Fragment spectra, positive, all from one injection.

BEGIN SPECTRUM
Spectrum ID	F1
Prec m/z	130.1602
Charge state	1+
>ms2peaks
51.024 [574]
58.066 [433] C3H8N+ loss of C5H12
74.098 [798]
77.041 [1227]
86.096 [782] C5H12N+ loss of C3H8
88.113 [10000] C5H14N+ loss of C3H6
103.054 [693]
130.159 [9849] precursor
END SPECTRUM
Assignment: The ion is C8H20N+. Class: Organonitrogen compounds. RT 10.1 min.

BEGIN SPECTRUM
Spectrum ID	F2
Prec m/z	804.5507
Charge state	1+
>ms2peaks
184.074 [10000] C5H15NO4P+
786.595 [1238]
804.555 [9854] precursor
END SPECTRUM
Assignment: Level 3: PC 38:7 | C46H78NO8P | [M+H]+. RT 10.2 min.

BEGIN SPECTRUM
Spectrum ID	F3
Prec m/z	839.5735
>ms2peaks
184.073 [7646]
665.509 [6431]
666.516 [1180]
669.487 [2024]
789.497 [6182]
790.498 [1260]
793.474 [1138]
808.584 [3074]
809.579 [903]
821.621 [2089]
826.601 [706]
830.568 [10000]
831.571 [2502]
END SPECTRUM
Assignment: No confident match or formula. RT 10.2 min.

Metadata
Species: Homo sapiens
Instrument: Q-Tof Premier
Study design: Serum metabolomics of human samples analysed by LC-MS on a Q-Tof Premier.
This injection: method: Q-Tof Premier; material: serum
Data set: serum metabolomics
Accession: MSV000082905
